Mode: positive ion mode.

{"id": "S1", "precursor_mz": 279.1203, "charge": "1+", "ms2": [[279.121,999,"precursor"],[219.057,76],[131.086,60,"C10H11+"],[107.086,67,"C8H11+"],[105.070,75,"C8H9+"],[95.086,123,"C7H11+"],[93.070,90,"C7H9+"],[91.055,75,"C7H7+"],[81.070,134,"C6H9+"],[79.055,69,"C6H7+"]]}
-> The ion is C13H20NaO5+. This ion alone may not settle the call. Estimated probability 0.98. Observed at 595 s.

{"id": "S2", "precursor_mz": 427.1393, "charge": "1+", "ms2": [[427.140,188,"precursor"],[210.149,31],[177.055,999,"C10H9O3+"],[160.097,241],[149.060,49,"C9H9O2+"],[145.029,635,"C9H5O2+"],[117.034,151,"C8H5O+"],[115.095,50],[114.092,499],[89.039,37]]}
-> The ion is C23H23O8+. Likely class: Cinnamic acids and derivatives. Estimated probability 0.97. Observed at 597 s.
Structure candidates for C23H24O9 [M+H-H2O]+, most likely first: Diferuloyl glycerol, COc1cc(C=CC(=O)OCC(O)COC(=O)C=Cc2ccc(O)c(OC)c2)ccc1O, p=0.14; 1,2-diferuloyl-glycerol, COc1cc(C=CC(=O)OCC(CO)OC(=O)C=Cc2ccc(O)c(OC)c2)ccc1O, p=0.08; other, p=0.78

{"id": "S3", "precursor_mz": 251.0915, "charge": "1+", "ms2": [[251.092,747,"precursor"],[181.123,31],[177.055,999,"C10H9O3+"],[163.112,84,"C11H15O+"],[149.060,64,"C9H9O2+"],[145.029,685,"C9H5O2+"],[125.060,50,"C7H9O2+"],[117.034,152,"C8H5O+"],[89.039,32],[71.050,56,"C4H7O+"]]}
-> The ion is C13H15O5+. Likely class: Cinnamic acids and derivatives. Estimated probability 1.00. Observed at 597 s.
Structure candidates, most likely first: COc1cc(C=CC(=O)OCC2CO2)ccc1O as [M+H]+, p=0.17; 1-feruloyl-glycerol, COc1cc(C=CC(=O)OCC(O)CO)ccc1O as [M+H-H2O]+, p=0.16; other, p=0.67

{"id": "S4", "precursor_mz": 413.2176, "charge": "1+", "ms2": [[413.218,523,"precursor"],[127.039,531,"C6H7O3+"],[109.029,567,"C6H5O2+"],[107.086,405,"C8H11+"],[103.039,443,"C4H7O3+"],[95.086,555,"C7H11+"],[93.070,717,"C7H9+"],[81.070,999,"C6H9+"],[81.034,925,"C5H5O+"],[79.054,426,"C6H7+"]]}
-> The ion is C21H33O8+. Estimated probability 0.96. Observed at 593 s.

{"id": "S5", "precursor_mz": 237.1487, "charge": "1+", "ms2": [[237.149,999,"precursor"],[219.138,88,"C14H19O2+"],[181.086,153,"C10H13O3+"],[163.076,91,"C10H11O2+"],[159.117,260,"C12H15+"],[137.060,74,"C8H9O2+"],[135.081,74,"C9H11O+"],[121.065,84,"C8H9O+"],[109.065,92,"C7H9O+"],[93.070,77,"C7H9+"]]}
-> Level 3: related to the [M+H-H2O]+ ion of 5-(6-Methyl-6-hydroxyheptyl)furan-2(5H)-one, CC(C)(O)CCCCCC1C=CC(=O)O1, with +C2H2O (+42.0106 Da). That gives C14H21O3+. The formula is firmer than the structure. Observed at 591 s.

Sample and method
Species named by the depositors: Solanum lycopersicum
Mass spectrometer: Q Exactive
Study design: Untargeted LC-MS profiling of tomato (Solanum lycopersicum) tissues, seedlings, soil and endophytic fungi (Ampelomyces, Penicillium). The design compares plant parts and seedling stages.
Extract: methanol-water (1:1)
Method: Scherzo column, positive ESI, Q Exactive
Study: Tomato Endophyte Positive Mode
